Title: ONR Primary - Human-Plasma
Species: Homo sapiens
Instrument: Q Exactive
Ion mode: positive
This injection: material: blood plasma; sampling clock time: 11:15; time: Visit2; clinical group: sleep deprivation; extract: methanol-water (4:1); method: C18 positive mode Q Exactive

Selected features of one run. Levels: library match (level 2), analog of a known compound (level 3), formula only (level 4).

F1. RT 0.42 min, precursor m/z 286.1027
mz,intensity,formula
56.965,4,
74.060,4,C3H8NO+
86.060,10,C4H8NO+
88.039,8,C3H6NO2+
102.055,5,C4H8NO2+
114.055,10,C5H8NO2+
127.050,4,C5H7N2O2+
132.065,99,C5H10NO3+
160.060,100,C6H10NO4+
161.064,3,
225.054,5,
243.065,4,
269.044,4,
286.103,49,precursor
What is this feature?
Best ion formula, uncertain: C11H16N3O6+. Likely class: Carboxylic acids and derivatives.
Structure candidates for C11H15N3O6 [M+H]+, most likely first: Cc1ncc(C(=O)O)n1CCN(CC(=O)O)CC(=O)O (in silico) 0.07 | Cc1cn(CCN(CC(=O)O)CC(=O)O)c(=O)[nH]c1=O (in silico) 0.03 | not listed 0.90

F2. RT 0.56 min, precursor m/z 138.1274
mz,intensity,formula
56.965,3,
81.070,1,
82.065,1,
93.070,5,C7H9+ loss of C2H7N
95.049,1,
96.081,2,C6H10N+ loss of C3H6
97.076,1,
105.070,2,
110.096,2,C7H12N+ loss of C2H4
121.101,32,C9H13+ loss of NH3
122.105,1,
123.068,1,
126.043,1,
138.128,100,precursor
What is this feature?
The ion is C9H16N+.

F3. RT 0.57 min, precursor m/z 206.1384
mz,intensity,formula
58.066,14,C3H8N+
59.050,3,C3H7O+
69.070,3,C5H9+
74.024,12,C2H4NO2+
76.076,100,C3H10NO+
85.065,5,C5H9O+
95.049,5,C6H7O+
102.055,23,C4H8NO2+ from *C(=O)NCCCO
103.075,5,C5H11O2+ from *C(O)C(C)(C)CO
130.050,2,
170.117,17,C9H16NO2+ loss of 2 H2O
175.031,11,
188.128,34,C9H18NO3+ loss of H2O
206.138,52,precursor
Identity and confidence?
[M+H]+, C9H19NO4, CC(C)(CO)C(O)C(=O)NCCCO, Dexpanthenol [level 2]. Compound class: Lipids and lipid-like molecules > Fatty Acyls.

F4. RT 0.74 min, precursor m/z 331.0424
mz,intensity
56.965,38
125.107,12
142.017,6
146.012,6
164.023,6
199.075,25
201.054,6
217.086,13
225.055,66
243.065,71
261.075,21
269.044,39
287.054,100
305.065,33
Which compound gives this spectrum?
Unknown.

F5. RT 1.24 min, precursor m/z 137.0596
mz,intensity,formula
56.965,16,
66.965,9,
67.054,10,C5H7+ loss of C3H2O2
79.054,13,C6H7+ loss of C2H2O2
81.070,47,C6H9+ loss of C2O2
91.054,50,C7H7+ loss of CH2O2
109.065,100,C7H9O+ loss of CO
110.060,12,
114.971,41,
119.049,14,C8H7O+ loss of H2O
121.089,13,
137.060,20,precursor
Annotation?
The ion is C8H9O2+.

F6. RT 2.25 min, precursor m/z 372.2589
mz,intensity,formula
89.060,100,C4H9O2+
133.086,82,C6H13O3+
177.112,24,C8H17O4+
327.200,63,
Which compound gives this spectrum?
C16H38NO8+; most likely C16H34O8 as [M+NH4]+. No structure assigned. Likely class: Organooxygen compounds.
Structure candidates for C16H34O8 [M+NH4]+, most likely first: CCOCCOCCOCCOCCOCCOCCOCCO 0.20 | not listed 0.80

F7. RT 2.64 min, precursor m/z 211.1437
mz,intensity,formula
70.065,51,C4H8N+
86.096,32,C5H12N+
94.065,9,C6H8N+
179.068,5,
183.149,6,C10H19N2O+ loss of CO
192.138,8,
194.114,7,
211.144,100,precursor
What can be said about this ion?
C11H19N2O2+; most likely C11H18N2O2 as [M+H]+. No structure assigned. Likely class: Carboxylic acids and derivatives.
Structure candidates for C11H18N2O2 [M+H]+, most likely first: Cyclo(proline-leucine), CC(C)CC1NC(=O)C2CCCN2C1=O 0.48 | not listed 0.52

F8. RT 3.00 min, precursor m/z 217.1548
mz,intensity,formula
55.055,12,C4H7+
60.045,52,C2H6NO+
71.086,35,C5H11+
74.060,11,C3H8NO+
85.040,100,C3H5N2O+
87.055,51,C3H7N2O+
99.080,31,C6H11O+
103.050,12,C3H7N2O2+
114.128,51,C7H16N+
125.096,13,C8H13O+ loss of C2H8N2O2
142.123,83,C8H16NO+ loss of C2H5NO2
157.122,27,C9H17O2+ loss of CH4N2O
168.102,9,C9H14NO2+ loss of CH7NO
217.155,93,precursor
Identity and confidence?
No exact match. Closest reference: prima-1, O=C1C2CCN(CC2)C1(CO)CO ([M+NH4]+ 203.1390), shifted by +14.0157 (+CH2). Likely C10H17NO3, observed as [M+NH4]+. Suggests one more CH2 (methylated form or homolog). The link is tentative.

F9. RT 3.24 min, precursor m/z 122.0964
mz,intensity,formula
56.965,3,
67.054,4,C5H7+ loss of C3H5N
72.938,2,
79.018,6,
79.055,6,C6H7+ loss of C2H5N
81.070,7,C6H9+ loss of C2H3N
88.023,3,
93.070,4,C7H9+ loss of CH3N
95.049,1,
95.085,2,C7H11+ loss of HCN
97.008,5,
100.024,1,
105.070,3,C8H9+ loss of NH3
122.096,100,precursor
Annotation?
The ion is C8H12N+.

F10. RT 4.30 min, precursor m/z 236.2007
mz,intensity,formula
54.913,3,
162.128,5,C11H16N+ loss of C4H10O
207.246,4,
213.950,4,
218.190,100,C15H24N+ loss of H2O
219.193,5,
236.200,69,precursor
Identity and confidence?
C15H26NO+; most likely C15H25NO as [M+H]+. No structure assigned.

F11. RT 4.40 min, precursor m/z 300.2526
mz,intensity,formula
69.070,1,
72.081,18,C4H10N+
83.085,1,
86.097,1,
90.013,1,
112.099,1,
196.206,56,C13H26N+
197.209,5,
225.753,1,
242.211,100,C14H28NO2+ loss of C3H6O
243.215,6,
What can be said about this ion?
C17H34NO3+; most likely C17H33NO3 as [M+H]+. No structure assigned. Likely class: Carboxylic acids and derivatives.

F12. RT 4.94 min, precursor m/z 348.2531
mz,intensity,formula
69.070,3,
105.070,3,
107.049,4,
113.060,59,C6H9O2+
120.081,15,C8H10N+
133.065,5,C9H9O+
134.096,3,
147.080,15,C10H11O+
148.083,3,
244.206,40,C17H26N+
245.210,3,
290.211,100,C18H28NO2+ loss of C3H6O
291.214,12,
291.861,2,
Identity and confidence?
The ion is C21H34NO3+. Likely class: Carboxylic acids and derivatives.

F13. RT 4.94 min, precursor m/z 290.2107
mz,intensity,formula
57.941,6,
70.994,5,
105.070,13,C8H9+
120.081,58,C8H10N+
134.096,8,C9H12N+
244.206,100,C17H26N+ loss of CH2O2
290.210,87,precursor
Identity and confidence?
The ion is C18H28NO2+. Likely class: Carboxylic acids and derivatives.

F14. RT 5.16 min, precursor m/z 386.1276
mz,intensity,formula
71.101,5,
77.975,5,
106.065,6,C7H8N+
108.044,10,C6H6NO+
121.948,5,
156.011,7,C6H6NO2S+
229.108,65,C12H13N4O+
230.116,23,C12H14N4O+•
231.123,42,C12H15N4O+
276.791,7,
293.067,7,C15H9N4O3+ loss of C3H11NS
320.148,7,
386.129,100,precursor
Identity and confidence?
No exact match. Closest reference: Sulfapyrazole, Cc1cc(NS(=O)(=O)c2ccc(N)cc2)n(-c2ccccc2)n1 ([M+H]+ 329.1067), shifted by +57.0215 (+C2H3NO). Formula C18H19N5O3S, [M+H]+. Treat the relationship as a lead only.

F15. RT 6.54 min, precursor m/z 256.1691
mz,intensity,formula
52.905,3,
140.068,6,
172.112,8,C12H14N+ loss of C5H8O
176.938,5,
186.128,5,C13H16N+ loss of C4H6O
212.142,6,C15H18N+ loss of C2H4O
214.159,100,C15H20N+ loss of C2H2O
215.162,5,
223.853,4,
256.169,71,precursor
Identity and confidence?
The ion is C17H22NO+.

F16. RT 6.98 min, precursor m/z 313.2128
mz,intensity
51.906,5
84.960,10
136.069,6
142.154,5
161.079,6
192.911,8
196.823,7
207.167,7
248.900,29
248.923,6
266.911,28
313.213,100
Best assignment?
No confident match or formula.

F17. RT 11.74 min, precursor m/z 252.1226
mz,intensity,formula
85.962,6,
95.911,6,
155.956,7,
178.070,8,
192.075,7,
196.060,93,C9H10NO4+ loss of C4H8
197.095,7,
224.092,97,C11H14NO4+ loss of C2H4
252.122,100,precursor
Best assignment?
C13H18NO4+; most likely C13H17NO4 as [M+H]+. No structure assigned.
Structure candidates for C13H17NO4 [M+H]+, most likely first: CCOC(=O)c1cc(C(=O)OCC)c(C)nc1C 0.39 | not listed 0.61
